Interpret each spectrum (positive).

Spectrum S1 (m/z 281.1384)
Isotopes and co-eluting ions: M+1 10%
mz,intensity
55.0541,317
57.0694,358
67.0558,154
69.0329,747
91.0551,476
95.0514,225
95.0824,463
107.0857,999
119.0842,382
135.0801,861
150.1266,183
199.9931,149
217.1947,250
The ion is C15H21O5+. Confidence 0.99. Retention time: 1.1 min. CE 20.
Peak formulas, by exact mass: 135.0801: C9H11O+ (C6H10O4 lost); 119.0842: C9H11+ (C6H10O5 lost); 107.0857: C8H11+ (C7H10O5 lost); 91.0551: C7H7+ (C8H14O5 lost); 69.0329: C4H5O+; 67.0558: C5H7+; 57.0694: C4H9+; 55.0541: C4H7+

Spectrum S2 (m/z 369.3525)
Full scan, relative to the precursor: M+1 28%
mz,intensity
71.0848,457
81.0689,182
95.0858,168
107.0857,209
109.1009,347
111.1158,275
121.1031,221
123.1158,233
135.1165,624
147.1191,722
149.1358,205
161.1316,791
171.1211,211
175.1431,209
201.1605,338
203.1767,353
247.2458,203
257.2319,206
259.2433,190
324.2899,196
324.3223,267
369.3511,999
The ion is C27H45+. Likely class: Steroids and steroid derivatives. Confidence 0.93. Retention time: 7.3 min. CE 20.
Peak formulas, by exact mass: 369.3511: C27H45+ precursor; 259.2433: C19H31+ (C8H14 lost); 203.1767: C15H23+ (C12H22 lost); 161.1316: C12H17+; 135.1165: C10H15+; 123.1158: C9H15+; 111.1158: C8H15+; 109.1009: C8H13+; 107.0857: C8H11+; 95.0858: C7H11+; 81.0689: C6H9+; 71.0848: C5H11+
Chance of each structure: Cholesterol, CC(C)CCCC(C)C1CCC2C3CC=C4CC(O)CCC4(C)C3CCC12C as [M+H-H2O]+ 18%; CC(C)CCCC(C)C1CCC2C3C(O)CC4=CCCCC4(C)C3CCC12C as [M+H-H2O]+ 5%; CC(C)CCCC(C)C1CCC2C3CC(O)C4=CCCCC4(C)C3CCC12C as [M+H-H2O]+ 5%; CC(C)=CCCC(C)C1CCC2C3CC=C4CCCCC4(C)C3CCC12C as [M+H]+ 3%; not listed 69%

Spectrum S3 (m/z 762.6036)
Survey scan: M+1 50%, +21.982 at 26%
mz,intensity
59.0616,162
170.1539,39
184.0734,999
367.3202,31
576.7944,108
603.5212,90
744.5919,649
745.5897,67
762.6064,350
[M+H]+ of PC 34:0, C42H84NO8P (rule-based lipid annotation). Retention time: 5.5 min. CE 20.
Peak formulas, by exact mass: 762.6064: C42H85NO8P+ precursor; 744.5919: C42H83NO7P+ (H2O lost)

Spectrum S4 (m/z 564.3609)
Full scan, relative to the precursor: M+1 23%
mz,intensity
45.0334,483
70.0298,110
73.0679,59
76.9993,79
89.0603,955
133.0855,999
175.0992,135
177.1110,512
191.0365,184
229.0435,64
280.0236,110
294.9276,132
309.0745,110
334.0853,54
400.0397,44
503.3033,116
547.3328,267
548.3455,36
The ion is C24H54NO13+. Likely class: Organooxygen compounds. Confidence 1.00. Retention time: 0.8 min. CE 20.
Peak formulas, by exact mass: 547.3328: C24H51O13+ (NH3 lost); 503.3033: C22H47O12+ (C2H7NO lost); 177.1110: C8H17O4+; 133.0855: C6H13O3+; 89.0603: C4H9O2+; 45.0334: C2H5O+

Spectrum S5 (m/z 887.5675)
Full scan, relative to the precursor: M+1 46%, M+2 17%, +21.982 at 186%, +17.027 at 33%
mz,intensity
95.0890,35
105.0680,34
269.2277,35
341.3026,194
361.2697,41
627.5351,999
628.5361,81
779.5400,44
C47H84O13P+; most likely C47H83O13P as [M+H]+. No structure assigned. Likely class: Glycerophospholipids. Confidence 0.95. Retention time: 7.3 min. CE 20.
Peak formulas, by exact mass: 779.5400: C41H80O11P+ (C6H4O2 lost); 627.5351: C41H71O4+; 361.2697: C23H37O3+; 341.3026: C21H41O3+

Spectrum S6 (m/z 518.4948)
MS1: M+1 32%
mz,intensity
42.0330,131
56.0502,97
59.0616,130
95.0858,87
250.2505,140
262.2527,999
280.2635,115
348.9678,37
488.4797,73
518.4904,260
The ion is C34H64NO2+. Confidence 0.91. Retention time: 7.4 min. CE 20.
Peak formulas, by exact mass: 518.4904: C34H64NO2+ precursor; 488.4797: C33H62NO+ (CH2O lost); 280.2635: C18H34NO+; 262.2527: C18H32N+; 250.2505: C17H32N+; 95.0858: C7H11+; 56.0502: C3H6N+; 42.0330: C2H4N+

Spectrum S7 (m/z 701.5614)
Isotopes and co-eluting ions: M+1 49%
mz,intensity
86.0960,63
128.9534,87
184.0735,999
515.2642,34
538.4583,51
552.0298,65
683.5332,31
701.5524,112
sphingomyelin; SM 34:2;O2; C39H77N2O6P; [M+H]+. Sum composition; the individual chains are not resolved. Retention time: 6.2 min. CE 20.
Peak formulas, by exact mass: 701.5524: C39H78N2O6P+ precursor; 86.0960: C5H12N+

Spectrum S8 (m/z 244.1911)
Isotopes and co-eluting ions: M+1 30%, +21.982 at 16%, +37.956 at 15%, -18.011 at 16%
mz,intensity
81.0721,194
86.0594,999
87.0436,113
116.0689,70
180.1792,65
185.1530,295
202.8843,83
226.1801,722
The ion is C13H26NO3+. Confidence 0.96. Retention time: 0.9 min. CE 20.
Peak formulas, by exact mass: 226.1801: C13H24NO2+ (H2O lost); 185.1530: C11H21O2+ (C2H5NO lost); 116.0689: C5H10NO2+ (C8H16O lost); 87.0436: C4H7O2+ (C9H19NO lost); 86.0594: C4H8NO+ (C9H18O2 lost)

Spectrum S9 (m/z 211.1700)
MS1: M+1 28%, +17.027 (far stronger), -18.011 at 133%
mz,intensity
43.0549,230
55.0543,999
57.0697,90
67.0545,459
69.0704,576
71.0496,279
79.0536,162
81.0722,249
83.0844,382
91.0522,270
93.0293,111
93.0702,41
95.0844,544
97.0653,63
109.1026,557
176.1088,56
The ion is C13H23O2+. Confidence 1.00. Retention time: 3.7 min. CE 20.
Peak formulas, by exact mass: 109.1026: C8H13+ (C5H10O2 lost); 97.0653: C6H9O+ (C7H14O lost); 95.0844: C7H11+ (C6H12O2 lost); 93.0702: C7H9+ (C6H14O2 lost); 91.0522: C7H7+ (C6H16O2 lost); 83.0844: C6H11+ (C7H12O2 lost); 79.0536: C6H7+ (C7H16O2 lost); 71.0496: C4H7O+ (C9H16O lost); 69.0704: C5H9+ (C8H14O2 lost); 67.0545: C5H7+ (C8H16O2 lost); 57.0697: C4H9+ (C9H14O2 lost); 55.0543: C4H7+ (C9H16O2 lost); 43.0549: C3H7+ (C10H16O2 lost)

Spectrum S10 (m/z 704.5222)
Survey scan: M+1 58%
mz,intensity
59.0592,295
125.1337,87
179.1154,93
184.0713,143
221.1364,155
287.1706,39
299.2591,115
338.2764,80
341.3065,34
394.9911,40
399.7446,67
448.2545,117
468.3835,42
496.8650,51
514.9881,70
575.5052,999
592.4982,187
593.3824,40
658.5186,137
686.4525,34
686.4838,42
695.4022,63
The ion is C38H75NO8P+. Likely class: Glycerophospholipids. Confidence 0.91. Retention time: 4.8 min. CE 20.
Peak formulas, by exact mass: 658.5186: C37H73NO6P+ (CH2O2 lost); 575.5052: C37H67O4+ (CH8NO4P lost); 468.3835: C24H55NO5P+; 299.2591: C18H35O3+; 184.0713: C5H15NO4P+; 125.1337: C9H17+

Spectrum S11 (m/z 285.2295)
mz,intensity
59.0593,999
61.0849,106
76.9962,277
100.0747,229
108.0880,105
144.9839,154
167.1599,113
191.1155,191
Not annotated. Retention time: 3.9 min. CE 20.

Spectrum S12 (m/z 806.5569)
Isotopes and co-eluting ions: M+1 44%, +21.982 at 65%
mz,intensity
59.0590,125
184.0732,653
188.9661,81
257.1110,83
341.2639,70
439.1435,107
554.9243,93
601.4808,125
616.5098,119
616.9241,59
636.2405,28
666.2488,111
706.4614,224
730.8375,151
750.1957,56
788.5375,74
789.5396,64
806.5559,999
Not annotated. Retention time: 3.3 min. CE 20.

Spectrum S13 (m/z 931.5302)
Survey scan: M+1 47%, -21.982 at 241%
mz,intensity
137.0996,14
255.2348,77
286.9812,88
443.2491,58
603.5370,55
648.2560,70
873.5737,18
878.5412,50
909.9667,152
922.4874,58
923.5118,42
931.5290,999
Unassigned. Retention time: 7.3 min. CE 20.

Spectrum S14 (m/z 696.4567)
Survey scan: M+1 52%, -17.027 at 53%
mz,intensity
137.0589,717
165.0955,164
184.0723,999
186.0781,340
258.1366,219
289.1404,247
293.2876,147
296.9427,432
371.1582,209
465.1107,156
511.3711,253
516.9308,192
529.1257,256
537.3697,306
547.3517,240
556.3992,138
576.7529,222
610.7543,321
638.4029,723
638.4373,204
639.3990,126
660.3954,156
Lipid: PC 30:5 (C38H66NO8P, [M+H]+). Retention time: 2.7 min. CE 20.
Peak formulas, by exact mass: 639.3990: C35H60O8P+ (C3H7N lost); 547.3517: C32H52O5P+ (C6H15NO3 lost); 537.3697: C31H54O5P+ (C7H13NO3 lost); 511.3711: C26H56O7P+ (C12H11NO lost); 184.0723: C5H15NO4P+; 137.0589: C8H9O2+

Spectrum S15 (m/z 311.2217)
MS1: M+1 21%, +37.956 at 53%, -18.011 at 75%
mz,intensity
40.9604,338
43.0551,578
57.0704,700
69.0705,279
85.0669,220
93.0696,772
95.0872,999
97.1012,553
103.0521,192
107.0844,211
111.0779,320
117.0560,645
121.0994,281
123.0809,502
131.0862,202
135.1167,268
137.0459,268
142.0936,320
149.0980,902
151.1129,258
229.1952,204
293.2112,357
The ion is C18H31O4+. Confidence 0.94. Retention time: 1.0 min. CE 20.
Peak formulas, by exact mass: 293.2112: C18H29O3+ (H2O lost); 229.1952: C17H25+ (CH6O4 lost); 151.1129: C10H15O+ (C8H16O3 lost); 135.1167: C10H15+ (C8H16O4 lost); 131.0862: C10H11+ (C8H20O4 lost); 123.0809: C8H11O+ (C10H20O3 lost); 121.0994: C9H13+ (C9H18O4 lost); 117.0560: C5H9O3+ (C13H22O lost); 107.0844: C8H11+; 97.1012: C7H13+; 95.0872: C7H11+; 93.0696: C7H9+; 69.0705: C5H9+; 57.0704: C4H9+; 43.0551: C3H7+

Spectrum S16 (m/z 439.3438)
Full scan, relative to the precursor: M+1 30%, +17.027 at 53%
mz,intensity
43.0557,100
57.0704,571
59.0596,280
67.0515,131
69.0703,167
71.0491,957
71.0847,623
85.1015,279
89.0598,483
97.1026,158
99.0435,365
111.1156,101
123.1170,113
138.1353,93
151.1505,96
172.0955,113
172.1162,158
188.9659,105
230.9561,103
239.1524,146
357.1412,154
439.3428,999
The ion is C26H47O5+. Confidence 0.97. Retention time: 4.3 min. CE 20.
Peak formulas, by exact mass: 439.3428: C26H47O5+ precursor; 123.1170: C9H15+; 111.1156: C8H15+; 99.0435: C5H7O2+; 97.1026: C7H13+; 85.1015: C6H13+; 71.0847: C5H11+; 71.0491: C4H7O+; 69.0703: C5H9+; 57.0704: C4H9+; 43.0557: C3H7+

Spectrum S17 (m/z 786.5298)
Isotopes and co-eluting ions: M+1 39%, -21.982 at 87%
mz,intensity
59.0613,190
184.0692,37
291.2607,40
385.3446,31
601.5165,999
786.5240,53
[M+H]+ of PS 36:3, C42H76NO10P (rule-based lipid annotation). Retention time: 4.7 min. CE 20.

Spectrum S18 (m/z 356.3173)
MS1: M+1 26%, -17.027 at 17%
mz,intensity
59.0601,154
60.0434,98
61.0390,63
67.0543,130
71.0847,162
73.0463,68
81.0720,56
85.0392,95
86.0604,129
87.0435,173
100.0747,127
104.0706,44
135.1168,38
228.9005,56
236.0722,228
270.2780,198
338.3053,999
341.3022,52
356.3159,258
C21H42NO3+ fits the precursor and fragments; [M+H]+ of C21H41NO3. Structure not assigned. Retention time: 2.6 min. CE 20.
Peak formulas, by exact mass: 356.3159: C21H42NO3+ precursor; 338.3053: C21H40NO2+ (H2O lost); 270.2780: C17H36NO+ (C4H6O2 lost); 104.0706: C4H10NO2+; 100.0747: C5H10NO+; 87.0435: C4H7O2+; 86.0604: C4H8NO+; 71.0847: C5H11+; 67.0543: C5H7+; 60.0434: C2H6NO+

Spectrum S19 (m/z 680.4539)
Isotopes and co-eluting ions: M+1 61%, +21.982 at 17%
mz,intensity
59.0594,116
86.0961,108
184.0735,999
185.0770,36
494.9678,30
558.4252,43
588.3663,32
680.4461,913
The ion is C34H67NO10P+. Likely class: Glycerophospholipids. Confidence 0.99. Retention time: 2.9 min. CE 20.
Peak formulas, by exact mass: 680.4461: C34H67NO10P+ precursor; 558.4252: C31H61NO5P+ (C3H6O5 lost); 86.0961: C5H12N+

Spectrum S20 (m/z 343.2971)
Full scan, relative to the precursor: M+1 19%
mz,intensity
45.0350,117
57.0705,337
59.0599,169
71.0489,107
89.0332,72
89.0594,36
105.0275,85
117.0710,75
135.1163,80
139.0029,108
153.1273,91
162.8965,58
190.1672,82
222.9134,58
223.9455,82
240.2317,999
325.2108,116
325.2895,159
The ion is C19H39N2O3+. Likely class: Carboxylic acids and derivatives. Confidence 0.95. Retention time: 1.3 min. CE 20.
Peak formulas, by exact mass: 240.2317: C15H30NO+ (C4H9NO2 lost); 153.1273: C10H17O+ (C9H22N2O2 lost); 135.1163: C10H15+; 117.0710: C9H9+; 105.0275: C2H5N2O3+; 89.0332: C2H5N2O2+; 71.0489: C4H7O+; 59.0599: C2H7N2+; 57.0705: C4H9+; 45.0350: C2H5O+

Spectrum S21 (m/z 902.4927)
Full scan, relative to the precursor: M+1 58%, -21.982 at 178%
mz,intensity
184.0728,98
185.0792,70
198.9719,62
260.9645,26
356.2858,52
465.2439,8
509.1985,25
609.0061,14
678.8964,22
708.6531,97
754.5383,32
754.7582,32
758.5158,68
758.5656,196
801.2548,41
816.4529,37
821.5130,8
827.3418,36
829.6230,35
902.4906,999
No confident match or formula. Retention time: 7.5 min. CE 20.

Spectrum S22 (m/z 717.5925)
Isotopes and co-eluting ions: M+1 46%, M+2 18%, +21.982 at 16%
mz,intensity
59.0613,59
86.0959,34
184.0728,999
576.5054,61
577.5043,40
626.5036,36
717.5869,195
Lipid: SM 35:1;O2 (C40H81N2O6P, [M+H]+). Retention time: 8.1 min. CE 20.
Peak formulas, by exact mass: 717.5869: C40H82N2O6P+ precursor; 184.0728: C5H15NO4P+; 59.0613: C2H7N2+

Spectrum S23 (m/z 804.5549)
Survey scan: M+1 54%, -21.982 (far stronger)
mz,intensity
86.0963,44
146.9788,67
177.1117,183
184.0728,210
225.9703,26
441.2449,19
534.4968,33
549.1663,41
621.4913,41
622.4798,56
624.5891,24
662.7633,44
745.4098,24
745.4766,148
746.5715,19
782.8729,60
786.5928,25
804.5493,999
Lipid PC 38:7 (C46H78NO8P, [M+H]+); chains and positions are not fixed. Confidence 1.00. Retention time: 7.8 min. CE 20.
Peak formulas, by exact mass: 804.5493: C46H79NO8P+ precursor; 745.4766: C43H70O8P+ (C3H9N lost); 184.0728: C5H15NO4P+; 86.0963: C5H12N+

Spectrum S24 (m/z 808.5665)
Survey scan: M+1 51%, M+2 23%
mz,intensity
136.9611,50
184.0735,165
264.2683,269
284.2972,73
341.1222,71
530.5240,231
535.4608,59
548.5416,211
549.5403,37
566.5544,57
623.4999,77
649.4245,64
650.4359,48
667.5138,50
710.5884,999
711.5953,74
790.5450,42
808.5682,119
C42H82NO11S+; most likely C42H81NO11S as [M+H]+. No structure assigned. Likely class: Sphingolipids. Confidence 0.92. Retention time: 6.6 min. CE 20.
Peak formulas, by exact mass: 808.5682: C42H82NO11S+ precursor; 790.5450: C42H80NO10S+ (H2O lost); 710.5884: C42H80NO7+ (H2O4S lost); 650.4359: C33H64NO9S+ (C9H18O2 lost); 566.5544: C36H72NO3+; 548.5416: C36H70NO2+; 535.4608: C30H63O7+; 530.5240: C36H68NO+; 284.2972: C18H38NO+; 264.2683: C18H34N+; 184.0735: C12H10NO+
Chance of each structure for C42H81NO11S [M+H]+: CCCCCCCCCCCCCC=CC(O)C(COC1OC(CO)C(OS(=O)(=O)O)C(O)C1O)NC(=O)CCCCCCCCCCCCCCCCC 23%; CCCCCC=CC(O)C(COC1OC(CO)C(O)C(OSOOO)C1O)NC(=O)CCCCCCCCCCCCCCCCCCCCCCCCC 4%; not listed 73%

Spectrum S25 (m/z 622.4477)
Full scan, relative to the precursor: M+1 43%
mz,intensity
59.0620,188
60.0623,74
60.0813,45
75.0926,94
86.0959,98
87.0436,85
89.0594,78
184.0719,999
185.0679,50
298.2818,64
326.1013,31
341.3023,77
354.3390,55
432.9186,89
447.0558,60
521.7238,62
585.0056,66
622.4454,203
phosphatidylcholine; PC 24:0; C32H64NO8P; [M+H]+. Retention time: 4.5 min. CE 20.
Peak formulas, by exact mass: 622.4454: C32H65NO8P+ precursor; 354.3390: C22H44NO2+; 341.3023: C21H41O3+; 184.0719: C5H15NO4P+; 87.0436: C4H7O2+; 86.0959: C5H12N+; 60.0813: C3H10N+

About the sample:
Organism listed for the study: Mesocricetus auratus
MS platform: Agilent 6545 QTOF
This injection: material: Brain; chromatography: Reversed phase; Agilent InfinityLab Poroshell 120 EC-C18 (100 x 3mm,2.7um)
Study: Advanced Lipidomics Using UHPLC-ESI-QTOF-MS/MS Reveals Novel Lipids in Hibernating Syrian Hamsters
Repository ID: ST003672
